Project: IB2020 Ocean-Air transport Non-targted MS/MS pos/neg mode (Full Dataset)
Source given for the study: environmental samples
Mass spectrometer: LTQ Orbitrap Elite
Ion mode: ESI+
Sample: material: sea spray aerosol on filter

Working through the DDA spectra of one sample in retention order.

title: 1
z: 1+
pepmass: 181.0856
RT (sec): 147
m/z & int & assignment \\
79.0542 & 8 & C6H7+ \\
93.0692 & 34 & C7H9+ (loss of C3H4O3) \\
95.0486 & 28 & C6H7O+ (loss of C4H6O2) \\
97.0644 & 9 & C6H9O+ (loss of C4H4O2) \\
99.0434 & 37 & C5H7O2+ (loss of C5H6O) \\
105.0331 & 7 &  \\
107.0488 & 9 & C7H7O+ (loss of C3H6O2) \\
107.0849 & 31 & C8H11+ (loss of C2H2O3) \\
109.0646 & 13 & C7H9O+ (loss of C3H4O2) \\
111.0438 & 12 & C6H7O2+ (loss of C4H6O) \\
111.0802 & 24 & C7H11O+ (loss of C3H2O2) \\
117.0693 & 13 & C9H9+ (loss of CH2O2 + H2O) \\
121.0642 & 92 & C8H9O+ (loss of C2H4O2) \\
121.1007 & 18 &  \\
123.0434 & 16 & C7H7O2+ (loss of C3H6O) \\
123.0797 & 10 & C8H11O+ (loss of C2H2O2) \\
125.0592 & 13 & C7H9O2+ (loss of C3H4O) \\
125.0956 & 7 &  \\
135.0436 & 19 & C8H7O2+ (loss of C2H6O) \\
135.0799 & 190 & C9H11O+ (loss of CH2O2) \\
135.1159 & 8 &  \\
137.0594 & 13 & C8H9O2+ (loss of C2H4O) \\
137.0959 & 9 & C9H13O+ (loss of CO2) \\
139.0380 & 13 & C7H7O3+ (loss of C3H6) \\
139.0748 & 69 & C8H11O2+ (loss of C2H2O) \\
145.0640 & 6 &  \\
149.0228 & 8 &  \\
149.0588 & 7 &  \\
151.0731 & 8 &  \\
153.0541 & 27 & C8H9O3+ (loss of C2H4) \\
153.0905 & 57 & C9H13O2+ (loss of CO) \\
153.1379 & 9 &  \\
163.0384 & 14 &  \\
163.0747 & 164 & C10H11O2+ (loss of H2O) \\
163.1109 & 23 &  \\
181.0854 & 999 & precursor \\
//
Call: Composition C10H13O3+; not identified further. Confidence 1.00.

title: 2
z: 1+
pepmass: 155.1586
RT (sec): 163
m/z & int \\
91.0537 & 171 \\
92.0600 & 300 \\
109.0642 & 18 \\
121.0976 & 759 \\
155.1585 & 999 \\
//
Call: Unknown.

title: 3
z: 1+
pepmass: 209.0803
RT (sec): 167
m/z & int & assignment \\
93.0694 & 10 & C7H9+ \\
107.0487 & 15 & C7H7O+ \\
107.0850 & 9 &  \\
109.0646 & 7 &  \\
111.0436 & 12 & C6H7O2+ (loss of C5H6O2) \\
117.0693 & 5 &  \\
121.0643 & 107 & C8H9O+ (loss of C3H4O3) \\
135.0800 & 218 & C9H11O+ (loss of C2H2O3) \\
139.0749 & 9 &  \\
145.0641 & 7 &  \\
149.0592 & 260 & C9H9O2+ (loss of C2H4O2) \\
149.0952 & 17 &  \\
151.0752 & 7 &  \\
153.0543 & 7 &  \\
153.0907 & 11 & C9H13O2+ (loss of C2O2) \\
153.1383 & 5 &  \\
163.0749 & 233 & C10H11O2+ (loss of CH2O2) \\
163.1103 & 15 &  \\
165.0902 & 7 &  \\
167.0698 & 200 & C9H11O3+ (loss of C2H2O) \\
167.1048 & 8 &  \\
177.0532 & 5 &  \\
181.0492 & 9 &  \\
181.0853 & 103 & C10H13O3+ (loss of CO) \\
181.1326 & 7 &  \\
191.0338 & 12 &  \\
191.0697 & 63 & C11H11O3+ (loss of H2O) \\
191.1049 & 22 &  \\
209.0799 & 999 & precursor \\
//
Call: Composition C11H13O4+; not identified further. Confidence 1.00.

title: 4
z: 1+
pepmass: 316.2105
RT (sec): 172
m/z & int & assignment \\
102.0908 & 797 & C5H12NO+ \\
115.0385 & 23 &  \\
123.1163 & 204 & C9H15+ \\
128.1065 & 35 & C7H14NO+ \\
184.1690 & 30 &  \\
316.2106 & 999 & precursor \\
//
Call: C16H30NO5+; most likely C16H29NO5 as [M+H]+. No structure assigned. Confidence 0.91.
Candidates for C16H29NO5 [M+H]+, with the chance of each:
  COC(=O)CCC(=O)OCCN1C(C)(C)CC(O)CC1(C)C, p=0.11
  CC1(C)CC(OC(=O)CCCC(=O)O)CC(C)(C)N1CCO (in silico), p=0.03
  COC(=O)CCC(=O)OC1CC(C)(C)N(CCO)C(C)(C)C1 (in silico), p=0.03
  none of these, p=0.83

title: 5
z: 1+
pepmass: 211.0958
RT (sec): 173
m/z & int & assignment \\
95.0491 & 48 & C6H7O+ \\
99.0437 & 33 & C5H7O2+ \\
105.0699 & 28 & C8H9+ \\
107.0855 & 22 & C8H11+ \\
109.0642 & 43 & C7H9O+ \\
111.0440 & 32 & C6H7O2+ \\
119.0852 & 40 & C9H11+ (loss of C2H4O4) \\
121.1011 & 25 & C9H13+ (loss of C2H2O4) \\
123.0439 & 28 & C7H7O2+ (loss of C4H8O2) \\
123.0803 & 80 & C8H11O+ (loss of C3H4O3) \\
133.0646 & 39 & C9H9O+ (loss of C2H6O3) \\
137.0596 & 76 & C8H9O2+ (loss of C3H6O2) \\
137.0956 & 48 & C9H13O+ (loss of C2H2O3) \\
147.0802 & 125 & C10H11O+ (loss of CH2O2 + H2O) \\
147.1169 & 29 &  \\
149.0960 & 28 & C10H13O+ (loss of CH2O3) \\
151.0388 & 54 & C8H7O3+ (loss of C3H8O) \\
151.0751 & 301 & C9H11O2+ (loss of C2H4O2) \\
151.1114 & 41 &  \\
153.0542 & 72 & C8H9O3+ (loss of C3H6O) \\
165.0543 & 112 & C9H9O3+ (loss of C2H6O) \\
165.0907 & 348 & C10H13O2+ (loss of CH2O2) \\
169.0489 & 42 & C8H9O4+ (loss of C3H6) \\
169.0859 & 53 & C9H13O3+ (loss of C2H2O) \\
175.0750 & 82 & C11H11O2+ (loss of 2 H2O) \\
175.1116 & 23 &  \\
179.0332 & 31 &  \\
179.0701 & 26 & C10H11O3+ (loss of CH4O) \\
183.0649 & 65 & C9H11O4+ (loss of C2H4) \\
183.0800 & 29 &  \\
183.1014 & 28 & C10H15O3+ (loss of CO) \\
193.0513 & 53 &  \\
193.0855 & 452 & C11H13O3+ (loss of H2O) \\
193.1187 & 48 &  \\
193.1342 & 22 &  \\
211.0959 & 999 & precursor \\
//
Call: C11H15O4+; most likely C11H14O4 as [M+H]+. No structure assigned. Confidence 0.87.

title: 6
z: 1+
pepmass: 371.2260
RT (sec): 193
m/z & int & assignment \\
87.0435 & 37 &  \\
89.0592 & 999 & C4H9O2+ \\
107.0697 & 86 & C4H11O3+ \\
133.0854 & 873 & C6H13O3+ \\
177.1115 & 151 & C8H17O4+ \\
353.1210 & 29 &  \\
//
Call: Composition C16H35O9+; not identified further. Confidence 0.99.

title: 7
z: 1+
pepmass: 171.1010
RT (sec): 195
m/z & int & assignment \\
71.0486 & 5 &  \\
83.0485 & 6 &  \\
83.0850 & 35 & C6H11+ (loss of C3H4O3) \\
85.0278 & 13 & C4H5O2+ (loss of C5H10O) \\
93.0693 & 25 & C7H9+ (loss of C2H6O3) \\
97.0643 & 20 & C6H9O+ (loss of C3H6O2) \\
97.1006 & 27 & C7H13+ (loss of C2H2O3) \\
107.0488 & 7 &  \\
107.0849 & 147 & C8H11+ (loss of CH2O2 + H2O) \\
111.0435 & 19 & C6H7O2+ (loss of C3H8O) \\
111.0798 & 66 & C7H11O+ (loss of C2H4O2) \\
123.0799 & 15 & C8H11O+ (loss of CH4O2) \\
125.0591 & 13 & C7H9O2+ (loss of C2H6O) \\
125.0955 & 121 & C8H13O+ (loss of CH2O2) \\
135.0434 & 43 &  \\
135.0797 & 29 & C9H11O+ (loss of 2 H2O) \\
139.0385 & 8 &  \\
139.0745 & 8 &  \\
141.0900 & 11 & C8H13O2+ (loss of CH2O) \\
143.0850 & 19 &  \\
143.1056 & 7 &  \\
153.0540 & 42 &  \\
153.0904 & 272 & C9H13O2+ (loss of H2O) \\
156.0921 & 6 &  \\
171.1010 & 999 & precursor \\
//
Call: Composition C9H15O3+; not identified further. Confidence 1.00.

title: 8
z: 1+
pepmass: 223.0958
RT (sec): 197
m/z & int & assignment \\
95.0486 & 13 &  \\
99.0437 & 17 & C5H7O2+ \\
107.0848 & 17 & C8H11+ \\
111.0436 & 13 &  \\
117.0692 & 28 & C9H9+ \\
121.0642 & 38 & C8H9O+ \\
121.1007 & 13 &  \\
123.0798 & 16 &  \\
129.0543 & 14 &  \\
131.0851 & 26 & C10H11+ (loss of C2H4O4) \\
135.0801 & 49 & C9H11O+ (loss of C3H4O3) \\
145.0647 & 13 &  \\
149.0593 & 27 & C9H9O2+ (loss of C3H6O2) \\
149.0955 & 61 & C10H13O+ (loss of C2H2O3) \\
151.0749 & 12 &  \\
153.0901 & 13 &  \\
159.0795 & 42 & C11H11O+ (loss of CH2O2 + H2O) \\
163.0389 & 15 &  \\
163.0748 & 159 & C10H11O2+ (loss of C2H4O2) \\
163.1113 & 30 &  \\
165.0542 & 21 & C9H9O3+ (loss of C3H6O) \\
167.0702 & 15 &  \\
177.0543 & 24 & C10H9O3+ (loss of C2H6O) \\
177.0904 & 418 & C11H13O2+ (loss of CH2O2) \\
177.1269 & 17 &  \\
179.0695 & 26 & C10H11O3+ (loss of C2H4O) \\
179.1058 & 13 &  \\
181.0853 & 154 & C10H13O3+ (loss of C2H2O) \\
187.0748 & 30 & C12H11O2+ (loss of 2 H2O) \\
195.0659 & 23 &  \\
195.1008 & 148 & C11H15O3+ (loss of CO) \\
205.0498 & 19 &  \\
205.0851 & 360 & C12H13O3+ (loss of H2O) \\
205.1216 & 54 &  \\
205.1406 & 21 &  \\
223.0946 & 999 & precursor \\
//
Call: Composition C12H15O4+; not identified further. Confidence 1.00.

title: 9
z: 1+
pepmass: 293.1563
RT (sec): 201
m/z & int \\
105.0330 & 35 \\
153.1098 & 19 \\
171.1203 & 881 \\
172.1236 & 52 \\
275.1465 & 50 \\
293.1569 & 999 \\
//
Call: Unknown.

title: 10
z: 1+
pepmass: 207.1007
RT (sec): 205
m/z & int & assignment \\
93.0694 & 10 & C7H9+ \\
105.0693 & 16 & C8H9+ \\
107.0489 & 11 & C7H7O+ \\
109.0643 & 16 & C7H9O+ (loss of C5H6O2) \\
119.0851 & 55 & C9H11+ (loss of C3H4O3) \\
121.0643 & 167 & C8H9O+ (loss of C4H6O2) \\
123.0799 & 16 & C8H11O+ (loss of C4H4O2) \\
133.0643 & 17 & C9H9O+ (loss of C3H6O2) \\
133.1007 & 35 & C10H13+ (loss of C2H2O3) \\
135.0799 & 13 & C9H11O+ (loss of C3H4O2) \\
137.0592 & 21 & C8H9O2+ (loss of C4H6O) \\
137.0955 & 26 & C9H13O+ (loss of C3H2O2) \\
143.0852 & 27 & C11H11+ (loss of CH2O2 + H2O) \\
145.1007 & 16 & C11H13+ (loss of CH2O3) \\
147.0438 & 14 & C9H7O2+ (loss of C3H8O) \\
147.0799 & 111 & C10H11O+ (loss of C2H4O2) \\
147.1161 & 30 &  \\
149.0591 & 181 & C9H9O2+ (loss of C3H6O) \\
149.0952 & 18 & C10H13O+ (loss of C2H2O2) \\
151.0751 & 23 & C9H11O2+ (loss of C3H4O) \\
151.1113 & 11 & C10H15O+ (loss of C2O2) \\
161.0591 & 25 & C10H9O2+ (loss of C2H6O) \\
161.0955 & 226 & C11H13O+ (loss of CH2O2) \\
161.1317 & 20 &  \\
163.0747 & 15 & C10H11O2+ (loss of C2H4O) \\
163.1115 & 12 & C11H15O+ (loss of CO2) \\
165.0542 & 22 & C9H9O3+ (loss of C3H6) \\
165.0904 & 147 & C10H13O2+ (loss of C2H2O) \\
171.0803 & 11 & C12H11O+ (loss of 2 H2O) \\
179.0699 & 45 & C10H11O3+ (loss of C2H4) \\
179.1060 & 106 & C11H15O2+ (loss of CO) \\
189.0178 & 26 &  \\
189.0546 & 32 &  \\
189.0903 & 165 & C12H13O2+ (loss of H2O) \\
189.1259 & 28 &  \\
207.1005 & 999 & precursor \\
//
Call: Composition C12H15O3+; not identified further. Confidence 0.99.

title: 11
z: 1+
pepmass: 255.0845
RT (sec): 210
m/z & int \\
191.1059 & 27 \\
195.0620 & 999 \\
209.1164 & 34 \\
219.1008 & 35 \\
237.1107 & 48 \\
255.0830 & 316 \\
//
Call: Unknown.

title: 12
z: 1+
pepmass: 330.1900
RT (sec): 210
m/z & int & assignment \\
88.0751 & 138 & C4H10NO+ \\
91.0723 & 102 &  \\
95.0484 & 317 & C6H7O+ \\
102.0907 & 199 & C5H12NO+ \\
128.0975 & 118 &  \\
131.9425 & 116 &  \\
136.9788 & 110 &  \\
139.0738 & 250 & C8H11O2+ \\
140.1340 & 137 &  \\
144.0647 & 117 & C6H10NO3+ \\
151.0751 & 585 & C9H11O2+ \\
153.0534 & 378 & C8H9O3+ \\
166.0846 & 130 & C9H12NO2+ \\
167.0690 & 215 & C9H11O3+ \\
173.0095 & 126 &  \\
204.8529 & 120 &  \\
207.1007 & 144 &  \\
216.1573 & 134 &  \\
221.1147 & 171 &  \\
249.1105 & 999 & C14H17O4+ (loss of C2H11NO2) \\
267.1214 & 456 & C14H19O5+ (loss of C2H9NO) \\
271.0230 & 112 &  \\
294.0733 & 139 &  \\
302.1364 & 214 &  \\
312.0851 & 225 &  \\
312.1165 & 480 &  \\
//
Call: Composition C16H28NO6+; not identified further. Confidence 0.92.

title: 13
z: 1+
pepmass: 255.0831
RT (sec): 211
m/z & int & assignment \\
191.1062 & 27 &  \\
195.0622 & 999 & C8H12NaO4+ (loss of C2H4O2) \\
209.1166 & 34 &  \\
219.1010 & 40 &  \\
237.1107 & 49 &  \\
255.0831 & 319 & precursor \\
//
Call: C10H16NaO6+; most likely C10H16O6 as [M+Na]+. No structure assigned. Confidence 0.98.
Candidates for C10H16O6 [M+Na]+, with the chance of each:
  4-acetyloxyoctanedioic acid, CC(=O)OC(CCCC(=O)O)CCC(=O)O, p=0.09
  3-(2-acetyloxypropan-2-yl)pentanedioic acid, CC(=O)OC(C)(C)C(CC(=O)O)CC(=O)O, p=0.04
  none of these, p=0.87

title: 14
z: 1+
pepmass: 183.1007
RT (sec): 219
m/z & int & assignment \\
81.0695 & 7 &  \\
93.0696 & 8 &  \\
95.0487 & 9 &  \\
95.0850 & 34 & C7H11+ (loss of C3H4O3) \\
99.0435 & 92 & C5H7O2+ (loss of C5H8O) \\
105.0693 & 9 &  \\
109.0642 & 23 & C7H9O+ (loss of C3H6O2) \\
109.1008 & 14 & C8H13+ (loss of C2H2O3) \\
113.0592 & 15 & C6H9O2+ (loss of C4H6O) \\
119.0850 & 20 & C9H11+ (loss of CH2O2 + H2O) \\
123.0436 & 14 & C7H7O2+ (loss of C3H8O) \\
123.0799 & 116 & C8H11O+ (loss of C2H4O2) \\
125.0592 & 9 &  \\
127.0748 & 8 &  \\
137.0593 & 23 & C8H9O2+ (loss of C2H6O) \\
137.0956 & 96 & C9H13O+ (loss of CH2O2) \\
141.0541 & 8 &  \\
141.0905 & 323 & C8H13O2+ (loss of C2H2O) \\
147.0799 & 19 & C10H11O+ (loss of 2 H2O) \\
151.0751 & 13 & C9H11O2+ (loss of CH4O) \\
155.0849 & 8 &  \\
155.1061 & 101 & C9H15O2+ (loss of CO) \\
165.0555 & 12 &  \\
165.0904 & 256 & C10H13O2+ (loss of H2O) \\
183.1014 & 999 & precursor \\
//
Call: Composition C10H15O3+; not identified further. Confidence 1.00.

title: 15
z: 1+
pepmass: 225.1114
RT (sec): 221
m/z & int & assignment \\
99.0459 & 23 &  \\
109.0665 & 43 &  \\
111.0458 & 37 &  \\
119.0870 & 32 &  \\
121.0664 & 21 &  \\
123.0819 & 31 &  \\
125.0612 & 35 &  \\
133.1005 & 31 & C10H13+ (loss of C2H4O4) \\
135.0801 & 27 &  \\
137.0591 & 36 & C8H9O2+ (loss of C4H8O2) \\
137.0954 & 42 & C9H13O+ (loss of C3H4O3) \\
147.0797 & 82 & C10H11O+ (loss of C2H6O3) \\
149.0952 & 23 &  \\
151.0746 & 74 & C9H11O2+ (loss of C3H6O2) \\
151.1113 & 24 &  \\
153.0536 & 21 &  \\
161.0956 & 133 & C11H13O+ (loss of CH2O2 + H2O) \\
163.1111 & 22 &  \\
165.0545 & 51 & C9H9O3+ (loss of C3H8O) \\
165.0902 & 233 & C10H13O2+ (loss of C2H4O2) \\
167.0693 & 73 & C9H11O3+ (loss of C3H6O) \\
179.0696 & 95 & C10H11O3+ (loss of C2H6O) \\
179.1060 & 260 & C11H15O2+ (loss of CH2O2) \\
183.0644 & 24 &  \\
183.1009 & 36 & C10H15O3+ (loss of C2H2O) \\
189.0902 & 154 & C12H13O2+ (loss of 2 H2O) \\
189.1258 & 21 &  \\
193.0494 & 25 &  \\
193.0848 & 82 & C11H13O3+ (loss of CH4O) \\
197.0587 & 21 &  \\
197.0953 & 30 &  \\
207.0646 & 113 &  \\
207.1006 & 685 & C12H15O3+ (loss of H2O) \\
207.1355 & 73 &  \\
207.1846 & 20 &  \\
225.1098 & 999 & precursor \\
//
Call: C12H17O4+; most likely C12H16O4 as [M+H]+. No structure assigned. Confidence 0.92.

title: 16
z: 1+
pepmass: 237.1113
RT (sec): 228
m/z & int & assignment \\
99.0437 & 24 &  \\
109.0643 & 27 &  \\
121.0646 & 24 &  \\
125.0592 & 38 & C7H9O2+ \\
131.0853 & 36 & C10H11+ \\
133.1007 & 30 & C10H13+ \\
135.0802 & 47 & C9H11O+ \\
135.1162 & 35 & C10H15+ \\
137.0595 & 31 & C8H9O2+ \\
143.0699 & 29 & C7H11O3+ (loss of C6H6O) \\
145.1007 & 49 & C11H13+ (loss of C2H4O4) \\
147.0800 & 55 & C10H11O+ (loss of C3H6O3) \\
149.0593 & 32 & C9H9O2+ (loss of C4H8O2) \\
149.0959 & 55 & C10H13O+ (loss of C3H4O3) \\
153.0541 & 26 &  \\
159.0799 & 36 & C11H11O+ (loss of C2H6O3) \\
163.0749 & 41 & C10H11O2+ (loss of C3H6O2) \\
163.1112 & 108 & C11H15O+ (loss of C2H2O3) \\
173.0956 & 98 & C12H13O+ (loss of CH2O2 + H2O) \\
175.0748 & 77 & C11H11O2+ (loss of C2H6O2) \\
175.1113 & 30 & C12H15O+ (loss of CH2O3) \\
177.0540 & 41 & C10H9O3+ (loss of C3H8O) \\
177.0905 & 138 & C11H13O2+ (loss of C2H4O2) \\
177.1272 & 29 &  \\
179.0694 & 39 & C10H11O3+ (loss of C3H6O) \\
191.0722 & 42 &  \\
191.1061 & 700 & C12H15O2+ (loss of CH2O2) \\
191.1394 & 30 &  \\
195.1007 & 77 & C11H15O3+ (loss of C2H2O) \\
201.0904 & 61 & C13H13O2+ (loss of 2 H2O) \\
209.0804 & 29 & C11H13O4+ (loss of C2H4) \\
209.1163 & 155 & C12H17O3+ (loss of CO) \\
219.0668 & 34 &  \\
219.1009 & 581 & C13H15O3+ (loss of H2O) \\
219.1356 & 63 &  \\
237.1103 & 999 & precursor \\
//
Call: Composition C13H17O4+; not identified further. Confidence 1.00.

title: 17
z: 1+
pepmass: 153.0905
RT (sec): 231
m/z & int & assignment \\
67.0543 & 6 &  \\
79.0538 & 24 & C6H7+ (loss of C3H6O2) \\
81.0695 & 6 &  \\
83.0485 & 14 & C5H7O+ (loss of C4H6O) \\
83.0851 & 21 & C6H11+ (loss of C3H2O2) \\
91.0538 & 7 &  \\
93.0693 & 107 & C7H9+ (loss of C2H4O2) \\
95.0487 & 59 & C6H7O+ (loss of C3H6O) \\
97.0642 & 16 & C6H9O+ (loss of C3H4O) \\
107.0487 & 54 & C7H7O+ (loss of C2H6O) \\
107.0850 & 140 & C8H11+ (loss of CH2O2) \\
109.0642 & 44 & C7H9O+ (loss of C2H4O) \\
109.1009 & 11 & C8H13+ (loss of CO2) \\
111.0436 & 38 & C6H7O2+ (loss of C3H6) \\
111.0800 & 144 & C7H11O+ (loss of C2H2O) \\
117.0694 & 23 & C9H9+ (loss of 2 H2O) \\
125.0592 & 53 & C7H9O2+ (loss of C2H4) \\
125.0957 & 41 & C8H13O+ (loss of CO) \\
135.0439 & 21 &  \\
135.0800 & 271 & C9H11O+ (loss of H2O) \\
143.0697 & 8 &  \\
153.0904 & 999 & precursor \\
//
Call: Composition C9H13O2+; not identified further. Confidence 0.96.

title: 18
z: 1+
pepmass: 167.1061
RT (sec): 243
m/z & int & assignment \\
69.0335 & 7 &  \\
79.0537 & 16 & C6H7+ (loss of C4H8O2) \\
81.0693 & 12 &  \\
83.0488 & 15 & C5H7O+ (loss of C5H8O) \\
85.0282 & 6 &  \\
91.0536 & 8 &  \\
93.0694 & 51 & C7H9+ (loss of C3H6O2) \\
95.0486 & 13 & C6H7O+ (loss of C4H8O) \\
95.0851 & 17 & C7H11+ (loss of C3H4O2) \\
97.0641 & 32 & C6H9O+ (loss of C4H6O) \\
99.0435 & 9 &  \\
105.0697 & 14 & C8H9+ (loss of C2H6O2) \\
107.0486 & 50 & C7H7O+ (loss of C3H8O) \\
107.0849 & 318 & C8H11+ (loss of C2H4O2) \\
109.0642 & 99 & C7H9O+ (loss of C3H6O) \\
111.0433 & 14 & C6H7O2+ (loss of C4H8) \\
111.0797 & 19 & C7H11O+ (loss of C3H4O) \\
121.0642 & 147 & C8H9O+ (loss of C2H6O) \\
121.1006 & 154 & C9H13+ (loss of CH2O2) \\
123.0434 & 7 &  \\
123.0798 & 33 & C8H11O+ (loss of C2H4O) \\
123.1160 & 7 &  \\
125.0591 & 82 & C7H9O2+ (loss of C3H6) \\
125.0955 & 71 & C8H13O+ (loss of C2H2O) \\
131.0850 & 24 & C10H11+ (loss of 2 H2O) \\
135.0436 & 10 &  \\
139.0384 & 17 &  \\
139.0748 & 93 & C8H11O2+ (loss of C2H4) \\
139.1111 & 72 & C9H15O+ (loss of CO) \\
149.0592 & 80 &  \\
149.0955 & 312 & C10H13O+ (loss of H2O) \\
165.0691 & 8 &  \\
167.1058 & 999 & precursor \\
//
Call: C10H15O2+; most likely C10H14O2 as [M+H]+. No structure assigned. Confidence 0.78.
